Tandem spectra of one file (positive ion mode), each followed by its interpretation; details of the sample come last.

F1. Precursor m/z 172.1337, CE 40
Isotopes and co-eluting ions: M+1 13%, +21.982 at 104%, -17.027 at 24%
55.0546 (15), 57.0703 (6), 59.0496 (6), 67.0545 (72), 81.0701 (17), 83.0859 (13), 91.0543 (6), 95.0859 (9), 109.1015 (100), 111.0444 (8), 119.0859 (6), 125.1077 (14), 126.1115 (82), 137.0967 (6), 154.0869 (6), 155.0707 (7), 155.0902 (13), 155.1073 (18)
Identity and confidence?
Composition C9H18NO2+; not identified further. Estimated probability 1.00. RT = 7.3 min.
Peak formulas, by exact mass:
- 155.1073: C9H15O2+ (loss of NH3)
- 137.0967: C9H13O+ (loss of H2O + NH3)
- 119.0859: C9H11+ (loss of 2 H2O + NH3)
- 109.1015: C8H13+ (loss of CH5NO2)
- 95.0859: C7H11+ (loss of C2H7NO2)
- 91.0543: C7H7+ (loss of C2H11NO2)
- 83.0859: C6H11+ (loss of C3H7NO2)
- 81.0701: C6H9+ (loss of C3H9NO2)
- 67.0545: C5H7+
- 59.0496: C3H7O+
- 57.0703: C4H9+
- 55.0546: C4H7+

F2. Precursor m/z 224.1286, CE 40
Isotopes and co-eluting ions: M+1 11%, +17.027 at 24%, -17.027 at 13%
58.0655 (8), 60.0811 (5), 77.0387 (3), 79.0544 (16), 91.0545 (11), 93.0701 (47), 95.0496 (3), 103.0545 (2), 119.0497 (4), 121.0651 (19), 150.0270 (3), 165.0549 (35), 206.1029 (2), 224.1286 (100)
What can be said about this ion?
Composition C12H18NO3+; not identified further. Estimated probability 1.00. RT = 7.2 min.
Ranked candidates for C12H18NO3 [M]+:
- tyrosine betaine, C[N+](C)(C)C(Cc1ccc(O)cc1)C(=O)O 0.10
- C[N+](C)(C)CC(OC(=O)O)c1ccccc1 (in silico) 0.05
- other 0.85
Peak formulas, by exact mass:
- 224.1286: C12H18NO3+ precursor
- 165.0549: C9H9O3+ (loss of C3H9N)
- 121.0651: C8H9O+
- 119.0497: C8H7O+
- 103.0545: C8H7+
- 95.0496: C6H7O+
- 93.0701: C7H9+
- 91.0545: C7H7+
- 79.0544: C6H7+
- 77.0387: C6H5+
- 60.0811: C3H10N+
- 58.0655: C3H8N+

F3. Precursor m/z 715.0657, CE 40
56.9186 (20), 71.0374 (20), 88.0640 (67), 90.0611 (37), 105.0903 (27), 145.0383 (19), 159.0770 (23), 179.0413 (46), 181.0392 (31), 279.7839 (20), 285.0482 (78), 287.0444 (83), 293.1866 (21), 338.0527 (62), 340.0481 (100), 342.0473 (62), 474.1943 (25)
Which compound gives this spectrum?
Unassigned. RT = 7.3 min

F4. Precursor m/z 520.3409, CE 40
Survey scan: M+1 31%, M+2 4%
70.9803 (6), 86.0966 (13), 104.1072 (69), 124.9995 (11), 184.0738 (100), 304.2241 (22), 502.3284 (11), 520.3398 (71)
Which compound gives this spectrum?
Lipid: LPC 18:2 (C26H50NO7P, [M+H]+). RT = 7.2 min.
Peak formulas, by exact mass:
- 520.3398: C26H51NO7P+ precursor
- 184.0738: C5H15NO4P+
- 124.9995: C2H6O4P+
- 104.1072: C5H14NO+
- 86.0966: C5H12N+

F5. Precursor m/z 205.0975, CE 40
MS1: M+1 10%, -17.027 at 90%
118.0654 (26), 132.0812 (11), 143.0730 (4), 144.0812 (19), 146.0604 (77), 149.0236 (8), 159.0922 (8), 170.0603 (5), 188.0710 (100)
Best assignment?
C11H12N2O2, seen as [M+H]+. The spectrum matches Tryptophan, NC(Cc1c[nH]c2ccccc12)C(=O)O (MSI level 2). The spectrum does not separate it from O=C(O)CNCc1c[nH]c2ccccc12. Class: Organoheterocyclic compounds / Indoles and derivatives. RT = 7.4 min.
Peak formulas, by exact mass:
- 188.0710: C11H10NO2+ (loss of NH3)
- 170.0603: C11H8NO+ (loss of H2O + NH3)
- 159.0922: C10H11N2+ (loss of CH2O2)
- 146.0604: C9H8NO+ (loss of C2H5NO)
- 144.0812: C10H10N+ (loss of CH3NO2)
- 132.0812: C9H10N+ (loss of C2H3NO2)
- 118.0654: C8H8N+ (loss of C3H5NO2)

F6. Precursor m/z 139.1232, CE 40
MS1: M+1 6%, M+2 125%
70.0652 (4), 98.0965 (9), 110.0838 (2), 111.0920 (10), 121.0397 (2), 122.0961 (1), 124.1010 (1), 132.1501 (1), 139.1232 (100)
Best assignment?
Composition C8H15N2+; not identified further. Estimated probability 1.00. RT = 7.4 min.
Peak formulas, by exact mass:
- 139.1232: C8H15N2+ precursor
- 122.0961: C8H12N+ (loss of NH3)
- 111.0920: C6H11N2+ (loss of C2H4)
- 98.0965: C6H12N+ (loss of C2H3N)
- 70.0652: C4H8N+ (loss of C4H7N)

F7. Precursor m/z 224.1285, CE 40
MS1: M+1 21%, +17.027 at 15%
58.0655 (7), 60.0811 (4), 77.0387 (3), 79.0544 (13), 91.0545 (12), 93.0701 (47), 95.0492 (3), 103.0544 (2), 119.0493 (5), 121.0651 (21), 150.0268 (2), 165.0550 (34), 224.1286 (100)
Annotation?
Composition C12H18NO3+; not identified further. Estimated probability 1.00. RT = 7.4 min.
Ranked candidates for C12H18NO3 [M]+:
- tyrosine betaine, C[N+](C)(C)C(Cc1ccc(O)cc1)C(=O)O 0.10
- C[N+](C)(C)CC(OC(=O)O)c1ccccc1 (in silico) 0.05
- other 0.85
Peak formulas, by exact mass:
- 224.1286: C12H18NO3+ precursor
- 165.0550: C9H9O3+ (loss of C3H9N)
- 121.0651: C8H9O+
- 119.0493: C8H7O+
- 103.0544: C8H7+
- 95.0492: C6H7O+
- 93.0701: C7H9+
- 91.0545: C7H7+
- 79.0544: C6H7+
- 77.0387: C6H5+
- 60.0811: C3H10N+
- 58.0655: C3H8N+

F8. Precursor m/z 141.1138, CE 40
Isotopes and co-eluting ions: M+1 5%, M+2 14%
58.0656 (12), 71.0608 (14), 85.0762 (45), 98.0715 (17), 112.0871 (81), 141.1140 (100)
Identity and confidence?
Methenamine, C6H12N4, [M+H]+, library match (level 2). SMILES C1N2CN3CN1CN(C3)C2. Belongs to Organoheterocyclic compounds > Triazinanes. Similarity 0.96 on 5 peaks. RT = 7.3 min.
Peak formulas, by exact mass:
- 141.1140: C6H13N4+ precursor
- 112.0871: C5H10N3+ (loss of CH3N)
- 98.0715: C4H8N3+ (loss of C2H5N)
- 85.0762: C4H9N2+ (loss of C2H4N2)
- 71.0608: C3H7N2+ (loss of C3H6N2)
- 58.0656: C3H8N+ (loss of C3H5N3)

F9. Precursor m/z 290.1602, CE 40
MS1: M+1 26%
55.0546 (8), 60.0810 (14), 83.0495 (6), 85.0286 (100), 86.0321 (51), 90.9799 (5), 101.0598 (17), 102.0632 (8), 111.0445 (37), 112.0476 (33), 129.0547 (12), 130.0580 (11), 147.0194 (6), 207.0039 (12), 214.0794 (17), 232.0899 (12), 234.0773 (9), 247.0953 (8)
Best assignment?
CAR 6:1;O2, C13H23NO6, [M+H]+; acylcarnitine by its class-specific fragments. RT = 7.3 min.
Peak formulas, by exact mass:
- 129.0547: C6H9O3+
- 111.0445: C6H7O2+
- 101.0598: C5H9O2+
- 85.0286: C4H5O2+
- 83.0495: C5H7O+
- 60.0810: C3H10N+
- 55.0546: C4H7+

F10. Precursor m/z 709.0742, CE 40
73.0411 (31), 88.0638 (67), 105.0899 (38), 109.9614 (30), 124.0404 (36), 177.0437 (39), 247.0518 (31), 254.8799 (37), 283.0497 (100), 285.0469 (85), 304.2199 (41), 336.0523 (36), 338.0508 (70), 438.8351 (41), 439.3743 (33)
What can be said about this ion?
No confident match or formula. RT = 7.2 min

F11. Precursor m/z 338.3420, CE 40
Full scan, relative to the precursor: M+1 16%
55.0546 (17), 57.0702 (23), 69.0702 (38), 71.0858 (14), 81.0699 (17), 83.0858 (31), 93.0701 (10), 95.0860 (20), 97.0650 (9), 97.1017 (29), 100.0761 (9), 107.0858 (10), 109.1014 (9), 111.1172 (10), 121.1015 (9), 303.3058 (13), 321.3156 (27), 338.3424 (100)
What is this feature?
[M+H]+ of FA 22:1 amide, C22H43NO; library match, given at the level the spectrum supports. Class: fatty acid amide. RT = 7.3 min.
Peak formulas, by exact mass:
- 338.3424: C22H44NO+ precursor
- 321.3156: C22H41O+ (loss of NH3)
- 303.3058: C22H39+ (loss of H2O + NH3)
- 121.1015: C9H13+
- 111.1172: C8H15+
- 109.1014: C8H13+
- 107.0858: C8H11+
- 100.0761: C5H10NO+
- 97.1017: C7H13+
- 97.0650: C6H9O+
- 95.0860: C7H11+
- 93.0701: C7H9+
- 83.0858: C6H11+
- 81.0699: C6H9+
- 71.0858: C5H11+
- 69.0702: C5H9+
- 57.0702: C4H9+
- 55.0546: C4H7+

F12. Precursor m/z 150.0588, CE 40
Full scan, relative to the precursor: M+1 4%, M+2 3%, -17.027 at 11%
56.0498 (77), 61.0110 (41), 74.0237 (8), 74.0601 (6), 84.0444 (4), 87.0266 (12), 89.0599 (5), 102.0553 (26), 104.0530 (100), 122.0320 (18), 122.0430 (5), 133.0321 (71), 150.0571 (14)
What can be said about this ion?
[M+H]+ of Methionine (C5H11NO2S); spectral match. CSCCC(N)C(=O)O. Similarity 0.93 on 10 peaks. RT = 7.3 min.
Peak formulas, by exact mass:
- 150.0571: C5H12NO2S+ precursor
- 133.0321: C5H9O2S+ (loss of NH3)
- 104.0530: C4H10NS+ (loss of CH2O2)
- 102.0553: C4H8NO2+ (loss of CH4S)
- 87.0266: C4H7S+ (loss of CH5NO2)
- 84.0444: C4H6NO+ (loss of CH6OS)
- 74.0601: C3H8NO+ (loss of C2H4OS)
- 74.0237: C2H4NO2+ (loss of C3H8S)
- 61.0110: C2H5S+ (loss of C3H7NO2)
- 56.0498: C3H6N+ (loss of C2H6O2S)

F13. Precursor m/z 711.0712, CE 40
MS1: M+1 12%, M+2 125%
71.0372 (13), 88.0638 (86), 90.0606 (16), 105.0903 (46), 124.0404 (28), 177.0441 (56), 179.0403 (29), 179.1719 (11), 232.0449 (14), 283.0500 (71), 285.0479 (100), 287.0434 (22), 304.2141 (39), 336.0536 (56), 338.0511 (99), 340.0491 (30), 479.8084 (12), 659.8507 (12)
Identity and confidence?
Unknown. RT = 7.4 min

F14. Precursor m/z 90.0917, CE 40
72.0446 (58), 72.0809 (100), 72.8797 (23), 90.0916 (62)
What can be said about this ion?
Composition C4H12NO+; not identified further. May be an in-source fragment. Estimated probability 1.00. RT = 7.3 min.
Peak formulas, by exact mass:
- 90.0916: C4H12NO+ precursor
- 72.0809: C4H10N+ (loss of H2O)

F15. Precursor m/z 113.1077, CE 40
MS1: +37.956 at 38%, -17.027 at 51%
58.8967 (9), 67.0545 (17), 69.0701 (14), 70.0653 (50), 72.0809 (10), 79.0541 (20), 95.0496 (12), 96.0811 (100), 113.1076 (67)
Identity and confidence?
Composition C6H13N2+; not identified further. Estimated probability 1.00. RT = 7.3 min.
Peak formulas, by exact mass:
- 113.1076: C6H13N2+ precursor
- 96.0811: C6H10N+ (loss of NH3)
- 72.0809: C4H10N+ (loss of C2H3N)
- 70.0653: C4H8N+ (loss of C2H5N)
- 69.0701: C5H9+ (loss of CH4N2)
- 67.0545: C5H7+ (loss of CH6N2)

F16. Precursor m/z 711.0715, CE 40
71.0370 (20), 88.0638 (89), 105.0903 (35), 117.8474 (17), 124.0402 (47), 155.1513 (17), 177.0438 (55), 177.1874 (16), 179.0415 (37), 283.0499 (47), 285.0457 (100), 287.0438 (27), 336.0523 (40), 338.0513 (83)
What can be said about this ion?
Unknown. RT = 7.2 min

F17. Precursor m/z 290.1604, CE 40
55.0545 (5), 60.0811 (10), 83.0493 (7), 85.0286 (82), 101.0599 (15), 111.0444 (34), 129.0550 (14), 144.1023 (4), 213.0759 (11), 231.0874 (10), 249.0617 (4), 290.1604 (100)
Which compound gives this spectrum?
CAR 6:1;O2, C13H23NO6, [M+H]+ (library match). (acylcarnitine). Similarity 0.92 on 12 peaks. RT = 7.3 min.
Peak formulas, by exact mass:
- 290.1604: C13H24NO6+ precursor
- 231.0874: C10H15O6+ (loss of C3H9N)
- 213.0759: C10H13O5+ (loss of C3H11NO)
- 144.1023: C7H14NO2+
- 129.0550: C6H9O3+
- 111.0444: C6H7O2+
- 101.0599: C5H9O2+
- 85.0286: C4H5O2+
- 83.0493: C5H7O+
- 60.0811: C3H10N+
- 55.0545: C4H7+

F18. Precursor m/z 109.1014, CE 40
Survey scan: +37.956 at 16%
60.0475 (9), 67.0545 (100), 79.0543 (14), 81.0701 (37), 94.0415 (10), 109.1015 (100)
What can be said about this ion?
Composition C8H13+; not identified further. Estimated probability 1.00. RT = 7.3 min.
Peak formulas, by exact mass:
- 109.1015: C8H13+ precursor
- 81.0701: C6H9+ (loss of C2H4)
- 79.0543: C6H7+ (loss of C2H6)
- 67.0545: C5H7+ (loss of C3H6)

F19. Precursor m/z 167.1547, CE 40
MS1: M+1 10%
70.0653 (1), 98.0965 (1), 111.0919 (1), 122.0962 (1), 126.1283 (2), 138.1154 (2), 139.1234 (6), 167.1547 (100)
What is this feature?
Composition C10H19N2+; not identified further. Estimated probability 1.00. RT = 7.3 min.
Peak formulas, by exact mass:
- 167.1547: C10H19N2+ precursor
- 139.1234: C8H15N2+ (loss of C2H4)
- 126.1283: C8H16N+ (loss of C2H3N)
- 122.0962: C8H12N+ (loss of C2H7N)
- 111.0919: C6H11N2+ (loss of C4H8)
- 98.0965: C6H12N+ (loss of C4H7N)
- 70.0653: C4H8N+ (loss of C6H11N)

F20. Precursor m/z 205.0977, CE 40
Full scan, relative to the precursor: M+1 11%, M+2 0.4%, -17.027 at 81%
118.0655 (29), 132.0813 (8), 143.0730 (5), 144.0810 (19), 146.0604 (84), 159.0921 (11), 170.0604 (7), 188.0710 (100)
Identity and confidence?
Level 2: Tryptophan | C11H12N2O2 | [M+H]+ | NC(Cc1c[nH]c2ccccc12)C(=O)O Could also be O=C(O)CNCc1c[nH]c2ccccc12. (Organoheterocyclic compounds / Indoles and derivatives). RT = 7.2 min.
Peak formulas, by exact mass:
- 188.0710: C11H10NO2+ (loss of NH3)
- 170.0604: C11H8NO+ (loss of H2O + NH3)
- 159.0921: C10H11N2+ (loss of CH2O2)
- 146.0604: C9H8NO+ (loss of C2H5NO)
- 144.0810: C10H10N+ (loss of CH3NO2)
- 132.0813: C9H10N+ (loss of C2H3NO2)
- 118.0655: C8H8N+ (loss of C3H5NO2)

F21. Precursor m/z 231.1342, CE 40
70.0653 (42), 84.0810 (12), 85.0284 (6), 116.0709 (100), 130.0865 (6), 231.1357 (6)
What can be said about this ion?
Composition C10H19N2O4+; not identified further. Class: Carboxylic acids and derivatives. Estimated probability 1.00. RT = 7.4 min.
Peak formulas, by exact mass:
- 231.1357: C10H19N2O4+ precursor
- 130.0865: C6H12NO2+
- 116.0709: C5H10NO2+
- 85.0284: C4H5O2+
- 84.0810: C5H10N+
- 70.0653: C4H8N+

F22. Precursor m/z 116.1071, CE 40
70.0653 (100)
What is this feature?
Composition C6H14NO+; not identified further. Estimated probability 0.98. RT = 7.4 min.
Peak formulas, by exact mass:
- 70.0653: C4H8N+ (loss of C2H6O)

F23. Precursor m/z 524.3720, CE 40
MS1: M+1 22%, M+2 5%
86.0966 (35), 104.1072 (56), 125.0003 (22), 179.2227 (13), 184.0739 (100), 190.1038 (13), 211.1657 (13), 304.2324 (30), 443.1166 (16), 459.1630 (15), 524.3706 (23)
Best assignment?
LPC 18:0, C26H54NO7P, [M+H]+; lysophosphatidylcholine by its class-specific fragments. RT = 7.2 min.
Peak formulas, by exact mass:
- 524.3706: C26H55NO7P+ precursor
- 184.0739: C5H15NO4P+
- 125.0003: C2H6O4P+
- 104.1072: C5H14NO+
- 86.0966: C5H12N+

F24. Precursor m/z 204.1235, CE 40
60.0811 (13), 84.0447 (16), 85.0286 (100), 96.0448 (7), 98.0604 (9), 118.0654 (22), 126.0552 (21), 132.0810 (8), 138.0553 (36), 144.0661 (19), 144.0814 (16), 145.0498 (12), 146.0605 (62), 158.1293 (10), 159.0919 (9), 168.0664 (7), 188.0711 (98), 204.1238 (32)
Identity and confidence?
Composition C9H18NO4+; not identified further. Estimated probability 0.99. RT = 7.3 min.
Peak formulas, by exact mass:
- 204.1238: C9H18NO4+ precursor
- 145.0498: C6H9O4+ (loss of C3H9N)
- 144.0661: C6H10NO3+ (loss of C3H8O)
- 138.0553: C7H8NO2+ (loss of C2H10O2)
- 132.0810: C9H10N+ (loss of H8O4)
- 126.0552: C6H8NO2+ (loss of C3H10O2)
- 118.0654: C8H8N+ (loss of CH10O4)
- 98.0604: C5H8NO+
- 96.0448: C5H6NO+
- 85.0286: C4H5O2+
- 84.0447: C4H6NO+
- 60.0811: C3H10N+

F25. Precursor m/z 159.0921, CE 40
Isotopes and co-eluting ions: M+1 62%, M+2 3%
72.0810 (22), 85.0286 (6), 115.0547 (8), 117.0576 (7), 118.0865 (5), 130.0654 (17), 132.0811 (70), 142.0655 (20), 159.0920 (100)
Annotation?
No confident match or formula. RT = 7.3 min

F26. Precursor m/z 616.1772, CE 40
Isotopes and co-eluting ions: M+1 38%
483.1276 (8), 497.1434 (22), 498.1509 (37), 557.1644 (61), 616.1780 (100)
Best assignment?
Unknown. RT = 7.4 min

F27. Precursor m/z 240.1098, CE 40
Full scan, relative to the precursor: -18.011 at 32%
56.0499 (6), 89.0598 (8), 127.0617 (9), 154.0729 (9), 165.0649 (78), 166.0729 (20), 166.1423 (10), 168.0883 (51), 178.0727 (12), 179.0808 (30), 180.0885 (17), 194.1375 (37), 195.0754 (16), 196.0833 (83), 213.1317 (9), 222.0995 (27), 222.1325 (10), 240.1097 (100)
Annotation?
Level 3: C9H13N5O3 | [M+H]+ | Dihydrobiopterin or isomer | CC(O)C(O)C1=Nc2c(O)nc(=N)[nH]c2NC1. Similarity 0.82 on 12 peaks. RT = 7.3 min.
Peak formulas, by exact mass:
- 240.1097: C9H14N5O3+ precursor
- 222.0995: C9H12N5O2+ (loss of H2O)
- 196.0833: C7H10N5O2+ (loss of C2H4O)
- 195.0754: C7H9N5O2+•
- 180.0885: C7H10N5O+ (loss of C2H4O2)
- 179.0808: C7H9N5O+•
- 178.0727: C7H8N5O+ (loss of C2H6O2)
- 168.0883: C6H10N5O+ (loss of C3H4O2)
- 166.0729: C6H8N5O+ (loss of C3H6O2)
- 165.0649: C6H7N5O+•
- 154.0729: C5H8N5O+ (loss of C4H6O2)
- 127.0617: C4H7N4O+

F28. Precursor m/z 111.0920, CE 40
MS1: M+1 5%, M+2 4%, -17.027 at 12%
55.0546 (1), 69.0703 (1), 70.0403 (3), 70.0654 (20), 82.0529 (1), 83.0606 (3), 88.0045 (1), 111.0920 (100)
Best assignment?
Composition C6H11N2+; not identified further. Estimated probability 1.00. RT = 7.3 min.
Peak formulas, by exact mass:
- 111.0920: C6H11N2+ precursor
- 83.0606: C4H7N2+ (loss of C2H4)
- 70.0654: C4H8N+ (loss of C2H3N)
- 69.0703: C5H9+ (loss of CH2N2)
- 55.0546: C4H7+ (loss of C2H4N2)

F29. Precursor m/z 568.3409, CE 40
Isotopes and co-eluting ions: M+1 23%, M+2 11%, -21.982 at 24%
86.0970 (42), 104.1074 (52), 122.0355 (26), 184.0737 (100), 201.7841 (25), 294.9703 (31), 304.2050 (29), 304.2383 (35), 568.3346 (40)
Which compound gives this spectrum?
lysophosphatidylcholine; LPC 22:6; C30H50NO7P; [M+H]+. RT = 7.2 min.
Peak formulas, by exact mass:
- 568.3346: C30H51NO7P+ precursor
- 304.2050: C15H31NO3P+
- 184.0737: C5H15NO4P+
- 104.1074: C5H14NO+
- 86.0970: C5H12N+

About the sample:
MS platform: Thermo Q Exactive HF-X Orbitrap
Run type: pooled QC
Method: positive ion data-dependent MS/MS
This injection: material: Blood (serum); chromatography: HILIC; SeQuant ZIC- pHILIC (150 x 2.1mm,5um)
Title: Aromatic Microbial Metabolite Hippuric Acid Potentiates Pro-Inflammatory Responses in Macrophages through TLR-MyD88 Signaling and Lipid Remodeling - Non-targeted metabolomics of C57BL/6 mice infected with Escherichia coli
